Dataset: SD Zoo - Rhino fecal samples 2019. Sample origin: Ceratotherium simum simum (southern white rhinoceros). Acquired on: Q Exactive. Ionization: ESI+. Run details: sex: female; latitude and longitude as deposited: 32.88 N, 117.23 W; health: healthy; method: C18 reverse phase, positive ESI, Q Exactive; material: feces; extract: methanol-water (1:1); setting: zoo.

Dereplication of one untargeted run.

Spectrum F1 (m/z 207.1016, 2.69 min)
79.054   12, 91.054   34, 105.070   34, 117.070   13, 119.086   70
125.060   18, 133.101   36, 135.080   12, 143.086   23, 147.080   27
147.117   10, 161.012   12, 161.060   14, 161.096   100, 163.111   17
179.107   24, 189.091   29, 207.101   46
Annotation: The ion is C12H15O3+.
Peaks: 79.054 C6H7+ loss of C6H8O3; 91.054 C7H7+ loss of C5H8O3; 105.070 C8H9+ loss of C4H6O3; 117.070 C9H9+ loss of C3H6O3; 119.086 C9H11+ loss of C3H4O3; 125.060 C7H9O2+ loss of C5H6O; 133.101 C10H13+ loss of C2H2O3; 135.080 C9H11O+ loss of C3H4O2; 143.086 C11H11+ loss of CH2O2 + H2O; 147.080 C10H11O+ loss of C2H4O2; 161.060 C10H9O2+ loss of C2H6O; 161.096 C11H13O+ loss of CH2O2; 163.111 C11H15O+ loss of CO2; 179.107 C11H15O2+ loss of CO; 189.091 C12H13O2+ loss of H2O; 207.101 precursor

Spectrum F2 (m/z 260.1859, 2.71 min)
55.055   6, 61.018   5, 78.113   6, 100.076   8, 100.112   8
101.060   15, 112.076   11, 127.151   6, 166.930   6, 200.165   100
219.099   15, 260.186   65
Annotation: The ion is C13H26NO4+.
Peaks: 55.055 C4H7+; 100.076 C5H10NO+ loss of C8H16O3; 100.112 C6H14N+ loss of C7H12O4; 101.060 C5H9O2+ loss of C8H17NO2; 112.076 C6H10NO+ loss of C7H16O3; 200.165 C11H22NO2+ loss of C2H4O2; 260.186 precursor

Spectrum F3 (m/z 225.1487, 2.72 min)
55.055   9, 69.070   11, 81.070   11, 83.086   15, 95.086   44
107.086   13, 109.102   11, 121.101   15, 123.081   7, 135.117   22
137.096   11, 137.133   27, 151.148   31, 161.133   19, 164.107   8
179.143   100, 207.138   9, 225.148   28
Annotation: Ion C13H21O3+, likely [M+H]+ of C13H20O3; structure open.
Peaks: 55.055 C4H7+ loss of C9H14O3; 69.070 C5H9+ loss of C8H12O3; 81.070 C6H9+ loss of C7H12O3; 83.086 C6H11+ loss of C7H10O3; 95.086 C7H11+ loss of C6H10O3; 107.086 C8H11+ loss of C5H10O3; 109.102 C8H13+ loss of C5H8O3; 121.101 C9H13+ loss of C4H8O3; 123.081 C8H11O+ loss of C5H10O2; 135.117 C10H15+ loss of C3H6O3; 137.096 C9H13O+ loss of C4H8O2; 137.133 C10H17+ loss of C3H4O3; 151.148 C11H19+ loss of C2H2O3; 161.133 C12H17+ loss of CH2O2 + H2O; 179.143 C12H19O+ loss of CH2O2; 207.138 C13H19O2+ loss of H2O; 225.148 precursor

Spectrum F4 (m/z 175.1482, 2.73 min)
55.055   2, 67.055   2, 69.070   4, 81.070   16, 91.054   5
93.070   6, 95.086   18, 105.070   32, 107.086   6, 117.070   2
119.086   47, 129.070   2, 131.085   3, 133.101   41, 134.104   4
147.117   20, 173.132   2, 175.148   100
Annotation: The ion is C13H19+.
Peaks: 55.055 C4H7+ loss of C9H12; 67.055 C5H7+ loss of C8H12; 69.070 C5H9+ loss of C8H10; 81.070 C6H9+ loss of C7H10; 91.054 C7H7+ loss of C6H12; 93.070 C7H9+ loss of C6H10; 95.086 C7H11+ loss of C6H8; 105.070 C8H9+ loss of C5H10; 107.086 C8H11+ loss of C5H8; 117.070 C9H9+ loss of C4H10; 119.086 C9H11+ loss of C4H8; 131.085 C10H11+ loss of C3H8; 133.101 C10H13+ loss of C3H6; 147.117 C11H15+ loss of C2H4; 175.148 precursor
Structure candidates for C13H20O [M+H-H2O]+, most likely first: 2,5,5-trimethyl-1,3,6,7-tetrahydronaphthalen-2-ol, CC1(O)CC=C2C(=CCCC2(C)C)C1, p=12%; CC1=CC2=CC(O)CC(C)(C)C2CC1 (in silico), p=3%; not listed, p=85%

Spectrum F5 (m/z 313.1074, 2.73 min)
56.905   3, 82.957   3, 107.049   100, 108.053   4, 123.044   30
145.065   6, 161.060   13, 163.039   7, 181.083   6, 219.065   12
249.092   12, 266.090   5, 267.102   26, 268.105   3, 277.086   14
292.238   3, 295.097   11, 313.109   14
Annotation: The ion is C18H17O5+.
Peaks: 107.049 C7H7O+; 123.044 C7H7O2+ loss of C11H10O3; 145.065 C10H9O+ loss of C8H8O4; 161.060 C10H9O2+ loss of C8H8O3; 163.039 C9H7O3+ loss of C9H10O2; 219.065 C12H11O4+ loss of C6H6O; 249.092 C17H13O2+ loss of CH2O2 + H2O; 267.102 C17H15O3+ loss of CH2O2; 277.086 C18H13O3+ loss of 2 H2O; 295.097 C18H15O4+ loss of H2O; 313.109 precursor

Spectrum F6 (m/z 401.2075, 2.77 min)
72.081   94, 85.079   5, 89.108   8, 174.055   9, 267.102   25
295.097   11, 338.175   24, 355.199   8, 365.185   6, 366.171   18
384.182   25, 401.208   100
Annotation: Ion C22H29N2O5+, likely [M+H]+ of C22H28N2O5; structure open.
Peaks: 72.081 C4H10N+; 89.108 C4H13N2+; 174.055 C10H8NO2+; 267.102 C17H15O3+ loss of C5H14N2O2; 338.175 C21H24NO3+ loss of CH5NO2; 365.185 C22H25N2O3+ loss of 2 H2O; 366.171 C22H24NO4+ loss of H2O + NH3; 384.182 C22H26NO5+ loss of NH3; 401.208 precursor

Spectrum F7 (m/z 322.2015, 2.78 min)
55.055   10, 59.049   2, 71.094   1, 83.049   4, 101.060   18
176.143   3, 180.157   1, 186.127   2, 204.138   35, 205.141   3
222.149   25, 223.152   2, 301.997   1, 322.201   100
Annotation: The ion is C18H28NO4+.
Peaks: 55.055 C4H7+; 59.049 C3H7O+; 83.049 C5H7O+; 101.060 C5H9O2+; 176.143 C12H18N+ loss of C6H10O4; 186.127 C13H16N+ loss of C5H12O4; 204.138 C13H18NO+ loss of C5H10O3; 222.149 C13H20NO2+ loss of C5H8O2; 322.201 precursor

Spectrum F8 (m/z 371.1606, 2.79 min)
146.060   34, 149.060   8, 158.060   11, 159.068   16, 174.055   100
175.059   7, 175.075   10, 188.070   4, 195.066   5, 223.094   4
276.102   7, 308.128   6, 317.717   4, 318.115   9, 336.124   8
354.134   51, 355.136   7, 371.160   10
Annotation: The ion is C20H23N2O5+.
Peaks: 146.060 C9H8NO+; 149.060 C9H9O2+; 158.060 C10H8NO+; 159.068 C10H9NO+•; 174.055 C10H8NO2+ loss of C10H15NO3; 175.075 C11H11O2+ loss of C9H12N2O3; 195.066 C10H11O4+ loss of C10H12N2O; 276.102 C18H14NO2+ loss of C2H9NO3; 308.128 C19H18NO3+ loss of CH5NO2; 336.124 C20H18NO4+ loss of H2O + NH3; 354.134 C20H20NO5+ loss of NH3; 371.160 precursor

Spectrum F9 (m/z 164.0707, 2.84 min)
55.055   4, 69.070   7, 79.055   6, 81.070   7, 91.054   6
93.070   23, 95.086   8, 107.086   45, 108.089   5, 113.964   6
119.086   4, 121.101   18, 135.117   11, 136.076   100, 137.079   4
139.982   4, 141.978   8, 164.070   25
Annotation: The ion is C9H10NO2+.
Peaks: 79.055 C6H7+ loss of C3H3NO2; 81.070 C6H9+ loss of C3HNO2; 91.054 C7H7+ loss of C2H3NO2; 93.070 C7H9+ loss of C2HNO2; 136.076 C8H10NO+ loss of CO; 164.070 precursor
Structure candidates, most likely first: Tyrosine, NC(Cc1ccc(O)cc1)C(=O)O as [M+H-H2O]+, p=11%; 4-methyl-3a,7a-dihydroisoindole-1,3-dione, CC1=CC=CC2C(=O)NC(=O)C12 as [M+H]+, p=4%; not listed, p=85%

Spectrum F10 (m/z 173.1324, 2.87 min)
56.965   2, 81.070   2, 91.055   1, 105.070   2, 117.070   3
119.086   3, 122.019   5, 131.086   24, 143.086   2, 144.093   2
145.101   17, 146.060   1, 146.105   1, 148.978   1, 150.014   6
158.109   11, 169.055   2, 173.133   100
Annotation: The ion is C13H17+.
Peaks: 81.070 C6H9+ loss of C7H8; 91.055 C7H7+ loss of C6H10; 105.070 C8H9+ loss of C5H8; 117.070 C9H9+ loss of C4H8; 119.086 C9H11+ loss of C4H6; 131.086 C10H11+ loss of C3H6; 143.086 C11H11+ loss of C2H6; 145.101 C11H13+ loss of C2H4; 158.109 C12H14+•; 173.133 precursor
Structure candidates, most likely first: 4,6,7-trimethyl-1,2,3,4-tetrahydronaphthalen-1-ol, Cc1cc2c(cc1C)C(O)CCC2C as [M+H-H2O]+, p=10%; 2,2,4,7-tetramethyl-1,3-dihydroinden-1-ol, Cc1ccc(C)c2c1CC(C)(C)C2O as [M+H-H2O]+, p=4%; 1,1,6-Trimethyl-1,2-dihydronaphthalene, Cc1ccc2c(c1)C=CCC2(C)C as [M+H]+, p=3%; not listed, p=83%

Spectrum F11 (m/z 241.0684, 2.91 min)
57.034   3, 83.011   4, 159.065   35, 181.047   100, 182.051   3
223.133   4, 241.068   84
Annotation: [M+Na]+ of C9H14O6: triacetin, CC(=O)OCC(COC(C)=O)OC(C)=O.
Peaks: 159.065 C7H11O4+ loss of C2H3NaO2; 181.047 C7H10NaO4+ loss of C2H4O2; 241.068 precursor
Structure candidates for C9H14O6 [M+Na]+, most likely first: triacetin, CC(=O)OCC(COC(C)=O)OC(C)=O, p=90%; not listed, p=10%

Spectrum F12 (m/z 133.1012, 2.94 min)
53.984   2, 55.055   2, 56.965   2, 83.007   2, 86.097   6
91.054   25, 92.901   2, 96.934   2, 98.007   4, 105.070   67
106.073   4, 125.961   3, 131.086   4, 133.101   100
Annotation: The ion is C10H13+.
Peaks: 91.054 C7H7+ loss of C3H6; 105.070 C8H9+ loss of C2H4; 133.101 precursor

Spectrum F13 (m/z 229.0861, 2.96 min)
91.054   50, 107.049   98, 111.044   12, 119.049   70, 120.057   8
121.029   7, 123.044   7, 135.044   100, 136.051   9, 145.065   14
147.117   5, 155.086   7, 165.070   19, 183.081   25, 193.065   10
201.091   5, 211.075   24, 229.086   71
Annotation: The ion is C14H13O3+. Likely class: Stilbenes.
Peaks: 91.054 C7H7+ loss of C7H6O3; 107.049 C7H7O+ loss of C7H6O2; 111.044 C6H7O2+ loss of C8H6O; 119.049 C8H7O+ loss of C6H6O2; 121.029 C7H5O2+ loss of C7H8O; 123.044 C7H7O2+ loss of C7H6O; 135.044 C8H7O2+ loss of C6H6O; 145.065 C10H9O+ loss of C4H4O2; 155.086 C12H11+ loss of C2H2O3; 165.070 C13H9+ loss of CH2O2 + H2O; 183.081 C13H11O+ loss of CH2O2; 193.065 C14H9O+ loss of 2 H2O; 201.091 C13H13O2+ loss of CO; 211.075 C14H11O2+ loss of H2O; 229.086 precursor

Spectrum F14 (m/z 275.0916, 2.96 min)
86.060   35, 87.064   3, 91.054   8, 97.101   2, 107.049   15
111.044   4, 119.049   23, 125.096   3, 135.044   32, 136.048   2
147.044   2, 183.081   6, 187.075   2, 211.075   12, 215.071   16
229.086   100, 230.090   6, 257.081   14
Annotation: Ion C15H15O5+, likely [M+H]+ of C15H14O5; structure open.
Peaks: 91.054 C7H7+ loss of C8H8O5; 107.049 C7H7O+ loss of C8H8O4; 119.049 C8H7O+ loss of C7H8O4; 135.044 C8H7O2+ loss of C7H8O3; 183.081 C13H11O+ loss of C2H4O4; 211.075 C14H11O2+ loss of CH2O2 + H2O; 215.071 C13H11O3+ loss of C2H4O2; 229.086 C14H13O3+ loss of CH2O2; 257.081 C15H13O4+ loss of H2O

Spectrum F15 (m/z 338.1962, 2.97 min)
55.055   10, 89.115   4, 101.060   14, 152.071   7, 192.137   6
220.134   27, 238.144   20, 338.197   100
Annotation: The ion is C18H28NO5+.
Peaks: 55.055 C4H7+; 101.060 C5H9O2+; 152.071 C8H10NO2+ loss of C10H18O3; 220.134 C13H18NO2+ loss of C5H10O3; 238.144 C13H20NO3+ loss of C5H8O2; 338.197 precursor
Structure candidates for C18H27NO5 [M+H]+, most likely first: Neosarranicine, CC=C(C)C(=O)OC1CCN2CCC(COC(=O)C(=CC)CO)C12, p=11%; 3,6-tigloyloxy-7-hydroxytropane, CC=C(C)C(=O)OC1CC2C(O)C(OC(=O)C(C)=CC)C(C1)N2C, p=6%; not listed, p=83%

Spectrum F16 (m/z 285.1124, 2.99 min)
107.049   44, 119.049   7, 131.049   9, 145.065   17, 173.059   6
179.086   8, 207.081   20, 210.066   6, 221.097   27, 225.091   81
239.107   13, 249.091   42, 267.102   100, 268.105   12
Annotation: Ion C17H17O4+, likely [M+H]+ of C17H16O4; structure open.
Peaks: 107.049 C7H7O+ loss of C10H10O3; 119.049 C8H7O+ loss of C9H10O3; 131.049 C9H7O+ loss of C8H10O3; 145.065 C10H9O+ loss of C7H8O3; 179.086 C14H11+ loss of C3H6O4; 207.081 C15H11O+ loss of C2H6O3; 221.097 C16H13O+ loss of CH2O2 + H2O; 225.091 C15H13O2+ loss of C2H4O2; 239.107 C16H15O2+ loss of CH2O2; 249.091 C17H13O2+ loss of 2 H2O; 267.102 C17H15O3+ loss of H2O

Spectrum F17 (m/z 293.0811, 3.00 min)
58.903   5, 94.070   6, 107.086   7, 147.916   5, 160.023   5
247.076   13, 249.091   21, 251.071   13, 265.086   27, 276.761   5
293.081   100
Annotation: The ion is C18H13O4+.
Peaks: 247.076 C17H11O2+ loss of CH2O2; 249.091 C17H13O2+ loss of CO2; 251.071 C16H11O3+ loss of C2H2O; 265.086 C17H13O3+ loss of CO; 293.081 precursor

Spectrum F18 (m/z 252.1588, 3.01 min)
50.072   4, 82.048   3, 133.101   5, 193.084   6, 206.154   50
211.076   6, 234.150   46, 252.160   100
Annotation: The ion is C14H22NO3+.
Peaks: 133.101 C10H13+ loss of C4H9NO3; 206.154 C13H20NO+ loss of CH2O2; 234.150 C14H20NO2+ loss of H2O; 252.160 precursor

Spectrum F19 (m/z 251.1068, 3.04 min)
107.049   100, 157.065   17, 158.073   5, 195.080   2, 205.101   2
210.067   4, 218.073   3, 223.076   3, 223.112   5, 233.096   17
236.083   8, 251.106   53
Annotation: The ion is C17H15O2+.
Peaks: 107.049 C7H7O+ loss of C10H8O; 157.065 C11H9O+ loss of C6H6O; 223.112 C16H15O+ loss of CO; 233.096 C17H13O+ loss of H2O; 251.106 precursor

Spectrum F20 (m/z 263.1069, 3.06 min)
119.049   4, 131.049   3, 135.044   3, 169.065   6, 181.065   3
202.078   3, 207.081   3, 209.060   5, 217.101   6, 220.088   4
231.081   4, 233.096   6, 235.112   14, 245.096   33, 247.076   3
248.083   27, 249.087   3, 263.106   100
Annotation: The ion is C18H15O2+.
Peaks: 119.049 C8H7O+ loss of C10H8O; 131.049 C9H7O+ loss of C9H8O; 135.044 C8H7O2+ loss of C10H8; 169.065 C12H9O+ loss of C6H6O; 181.065 C13H9O+ loss of C5H6O; 207.081 C15H11O+ loss of C3H4O; 209.060 C14H9O2+ loss of C4H6; 217.101 C17H13+ loss of CH2O2; 220.088 C16H12O+•; 231.081 C17H11O+ loss of CH4O; 233.096 C17H13O+ loss of CH2O; 235.112 C17H15O+ loss of CO; 245.096 C18H13O+ loss of H2O; 247.076 C17H11O2+ loss of CH4; 248.083 C17H12O2+•; 263.106 precursor
